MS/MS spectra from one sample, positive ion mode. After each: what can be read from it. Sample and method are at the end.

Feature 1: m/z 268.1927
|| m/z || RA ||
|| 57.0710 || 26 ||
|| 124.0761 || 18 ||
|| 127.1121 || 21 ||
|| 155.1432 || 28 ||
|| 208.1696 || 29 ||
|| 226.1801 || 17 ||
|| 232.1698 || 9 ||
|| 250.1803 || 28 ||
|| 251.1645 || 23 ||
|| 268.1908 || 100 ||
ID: Ion formula C15H26NO3+; adduct and structure open. Elutes at 63.4 min.
Peak assignments: 57.0710: C4H9+; 124.0761: C7H10NO+ loss of C8H16O2; 127.1121: C8H15O+ loss of C7H11NO2; 155.1432: C10H19O+ loss of C5H7NO2; 208.1696: C13H22NO+ loss of C2H4O2; 226.1801: C13H24NO2+ loss of C2H2O; 232.1698: C15H22NO+ loss of 2 H2O; 250.1803: C15H24NO2+ loss of H2O; 251.1645: C15H23O3+ loss of NH3; 268.1908: C15H26NO3+ precursor

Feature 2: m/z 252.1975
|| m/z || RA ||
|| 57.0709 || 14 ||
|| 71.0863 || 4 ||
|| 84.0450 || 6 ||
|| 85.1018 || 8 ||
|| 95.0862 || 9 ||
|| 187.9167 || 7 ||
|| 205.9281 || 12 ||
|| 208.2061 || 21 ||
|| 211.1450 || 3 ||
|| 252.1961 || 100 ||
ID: Ion formula C15H26NO2+; adduct and structure open. Elutes at 63.4 min.
Peak assignments: 57.0709: C4H9+ loss of C11H17NO2; 71.0863: C5H11+ loss of C10H15NO2; 84.0450: C4H6NO+ loss of C11H20O; 85.1018: C6H13+ loss of C9H13NO2; 95.0862: C7H11+ loss of C8H15NO2; 208.2061: C14H26N+ loss of CO2; 252.1961: C15H26NO2+ precursor

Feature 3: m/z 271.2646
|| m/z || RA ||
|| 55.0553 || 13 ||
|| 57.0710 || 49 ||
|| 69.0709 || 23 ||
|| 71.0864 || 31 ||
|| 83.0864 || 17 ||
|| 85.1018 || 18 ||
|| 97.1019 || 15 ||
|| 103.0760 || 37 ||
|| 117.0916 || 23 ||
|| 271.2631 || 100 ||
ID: C17H35O2+; most likely C17H34O2 as [M+H]+. No structure assigned. Likely class: Fatty Acyls. Elutes at 63.3 min.
Candidates for C17H34O2 [M+H]+, with the chance of each: Methyl hexadecanoate, CCCCCCCCCCCCCCCC(=O)OC: 38%; none of these: 62%
Peak assignments: 55.0553: C4H7+; 57.0710: C4H9+; 69.0709: C5H9+; 71.0864: C5H11+; 83.0864: C6H11+ loss of C11H24O2; 85.1018: C6H13+ loss of C11H22O2; 97.1019: C7H13+ loss of C10H22O2; 103.0760: C5H11O2+ loss of C12H24; 117.0916: C6H13O2+ loss of C11H22; 271.2631: C17H35O2+ precursor

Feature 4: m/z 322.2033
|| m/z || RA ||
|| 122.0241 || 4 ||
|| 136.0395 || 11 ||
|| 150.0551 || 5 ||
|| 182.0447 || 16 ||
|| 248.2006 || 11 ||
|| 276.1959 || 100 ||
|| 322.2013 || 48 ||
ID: C18H28NO4+; most likely C18H27NO4 as [M+H]+. No structure assigned. Elutes at 63.4 min.
Peak assignments: 136.0395: C7H6NO2+ loss of C11H22O2; 150.0551: C8H8NO2+ loss of C10H20O2; 182.0447: C8H8NO4+ loss of C10H20; 248.2006: C16H26NO+ loss of C2H2O3; 276.1959: C17H26NO2+ loss of CH2O2; 322.2013: C18H28NO4+ precursor

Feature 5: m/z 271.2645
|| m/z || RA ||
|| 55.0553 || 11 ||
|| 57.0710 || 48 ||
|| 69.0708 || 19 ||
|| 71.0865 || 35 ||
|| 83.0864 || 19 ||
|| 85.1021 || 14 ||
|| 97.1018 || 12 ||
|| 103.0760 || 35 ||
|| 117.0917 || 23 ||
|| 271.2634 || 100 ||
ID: C17H35O2+; most likely C17H34O2 as [M+H]+. No structure assigned. Likely class: Fatty Acyls. Elutes at 63.4 min.
Candidates for C17H34O2 [M+H]+, with the chance of each: Methyl hexadecanoate, CCCCCCCCCCCCCCCC(=O)OC: 38%; none of these: 62%
Peak assignments: 55.0553: C4H7+; 57.0710: C4H9+; 69.0708: C5H9+; 71.0865: C5H11+; 83.0864: C6H11+ loss of C11H24O2; 85.1021: C6H13+ loss of C11H22O2; 97.1018: C7H13+ loss of C10H22O2; 103.0760: C5H11O2+ loss of C12H24; 117.0917: C6H13O2+ loss of C11H22; 271.2634: C17H35O2+ precursor

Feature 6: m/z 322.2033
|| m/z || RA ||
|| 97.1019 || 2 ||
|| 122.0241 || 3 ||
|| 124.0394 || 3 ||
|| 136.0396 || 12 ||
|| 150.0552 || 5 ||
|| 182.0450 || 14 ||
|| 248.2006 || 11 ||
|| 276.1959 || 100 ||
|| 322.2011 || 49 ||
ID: C18H28NO4+; most likely C18H27NO4 as [M+H]+. No structure assigned. Elutes at 63.3 min.
Peak assignments: 136.0396: C7H6NO2+ loss of C11H22O2; 150.0552: C8H8NO2+ loss of C10H20O2; 182.0450: C8H8NO4+ loss of C10H20; 248.2006: C16H26NO+ loss of C2H2O3; 276.1959: C17H26NO2+ loss of CH2O2; 322.2011: C18H28NO4+ precursor

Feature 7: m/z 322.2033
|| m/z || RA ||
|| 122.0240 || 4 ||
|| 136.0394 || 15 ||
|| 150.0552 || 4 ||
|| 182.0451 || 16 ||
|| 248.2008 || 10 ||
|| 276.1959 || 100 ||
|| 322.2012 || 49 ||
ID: C18H28NO4+; most likely C18H27NO4 as [M+H]+. No structure assigned. Elutes at 63.4 min.
Peak assignments: 122.0240: C6H4NO2+; 136.0394: C7H6NO2+ loss of C11H22O2; 182.0451: C8H8NO4+ loss of C10H20; 248.2008: C16H26NO+ loss of C2H2O3; 276.1959: C17H26NO2+ loss of CH2O2; 322.2012: C18H28NO4+ precursor

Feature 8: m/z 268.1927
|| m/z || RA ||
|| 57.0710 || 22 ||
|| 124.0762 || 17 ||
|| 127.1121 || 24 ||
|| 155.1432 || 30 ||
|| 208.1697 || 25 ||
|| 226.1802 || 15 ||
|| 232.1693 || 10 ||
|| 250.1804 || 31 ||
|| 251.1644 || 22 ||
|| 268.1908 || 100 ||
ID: Ion formula C15H26NO3+; adduct and structure open. Elutes at 63.3 min.
Peak assignments: 57.0710: C4H9+; 124.0762: C7H10NO+ loss of C8H16O2; 127.1121: C8H15O+ loss of C7H11NO2; 155.1432: C10H19O+ loss of C5H7NO2; 208.1697: C13H22NO+ loss of C2H4O2; 226.1802: C13H24NO2+ loss of C2H2O; 232.1693: C15H22NO+ loss of 2 H2O; 250.1804: C15H24NO2+ loss of H2O; 251.1644: C15H23O3+ loss of NH3; 268.1908: C15H26NO3+ precursor

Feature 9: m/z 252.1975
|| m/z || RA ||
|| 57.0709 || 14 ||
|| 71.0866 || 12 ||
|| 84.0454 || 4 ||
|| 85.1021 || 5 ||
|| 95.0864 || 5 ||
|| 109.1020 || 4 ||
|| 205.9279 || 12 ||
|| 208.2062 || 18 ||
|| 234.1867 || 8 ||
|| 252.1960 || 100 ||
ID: Ion formula C15H26NO2+; adduct and structure open. Elutes at 63.3 min.
Peak assignments: 57.0709: C4H9+ loss of C11H17NO2; 71.0866: C5H11+ loss of C10H15NO2; 84.0454: C4H6NO+ loss of C11H20O; 85.1021: C6H13+ loss of C9H13NO2; 95.0864: C7H11+ loss of C8H15NO2; 109.1020: C8H13+ loss of C7H13NO2; 208.2062: C14H26N+ loss of CO2; 234.1867: C15H24NO+ loss of H2O; 252.1960: C15H26NO2+ precursor

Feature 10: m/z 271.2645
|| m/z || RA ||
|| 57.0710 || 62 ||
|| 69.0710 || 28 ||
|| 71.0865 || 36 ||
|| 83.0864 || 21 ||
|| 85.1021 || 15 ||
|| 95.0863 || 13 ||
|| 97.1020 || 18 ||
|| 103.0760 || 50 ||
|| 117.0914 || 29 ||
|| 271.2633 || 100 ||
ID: C17H35O2+; most likely C17H34O2 as [M+H]+. No structure assigned. Likely class: Fatty Acyls. Elutes at 63.4 min.
Candidates for C17H34O2 [M+H]+, with the chance of each: Methyl hexadecanoate, CCCCCCCCCCCCCCCC(=O)OC: 38%; none of these: 62%
Peak assignments: 57.0710: C4H9+; 69.0710: C5H9+; 71.0865: C5H11+; 83.0864: C6H11+ loss of C11H24O2; 85.1021: C6H13+ loss of C11H22O2; 95.0863: C7H11+ loss of C10H24O2; 97.1020: C7H13+ loss of C10H22O2; 103.0760: C5H11O2+ loss of C12H24; 117.0914: C6H13O2+ loss of C11H22; 271.2633: C17H35O2+ precursor

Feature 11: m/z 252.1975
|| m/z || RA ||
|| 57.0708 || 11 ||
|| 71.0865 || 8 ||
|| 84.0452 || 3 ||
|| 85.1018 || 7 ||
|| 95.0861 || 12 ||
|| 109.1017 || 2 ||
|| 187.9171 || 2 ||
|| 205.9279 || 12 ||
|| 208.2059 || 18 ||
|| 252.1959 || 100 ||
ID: Ion formula C15H26NO2+; adduct and structure open. Elutes at 63.3 min.
Peak assignments: 57.0708: C4H9+ loss of C11H17NO2; 71.0865: C5H11+ loss of C10H15NO2; 84.0452: C4H6NO+ loss of C11H20O; 85.1018: C6H13+ loss of C9H13NO2; 95.0861: C7H11+ loss of C8H15NO2; 109.1017: C8H13+ loss of C7H13NO2; 208.2059: C14H26N+ loss of CO2; 252.1959: C15H26NO2+ precursor

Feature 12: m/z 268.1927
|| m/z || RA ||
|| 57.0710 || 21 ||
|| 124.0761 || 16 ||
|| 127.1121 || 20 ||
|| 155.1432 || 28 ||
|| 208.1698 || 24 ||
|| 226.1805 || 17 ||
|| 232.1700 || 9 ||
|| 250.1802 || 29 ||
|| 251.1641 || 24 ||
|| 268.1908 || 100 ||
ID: Ion formula C15H26NO3+; adduct and structure open. Elutes at 63.4 min.
Peak assignments: 57.0710: C4H9+; 124.0761: C7H10NO+ loss of C8H16O2; 127.1121: C8H15O+ loss of C7H11NO2; 155.1432: C10H19O+ loss of C5H7NO2; 208.1698: C13H22NO+ loss of C2H4O2; 226.1805: C13H24NO2+ loss of C2H2O; 232.1700: C15H22NO+ loss of 2 H2O; 250.1802: C15H24NO2+ loss of H2O; 251.1641: C15H23O3+ loss of NH3; 268.1908: C15H26NO3+ precursor

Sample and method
Species: Streptomyces coelicolor
Instrument: Diones UltiMate 3000
Preparation in this study: Crude extracts of Streptomyces coelicolor analysed by UPLC-MS/MS on a Dionex UltiMate 3000 system.
Data set: Streptomyces data August 2019
Keywords: Streptomyces
Accession: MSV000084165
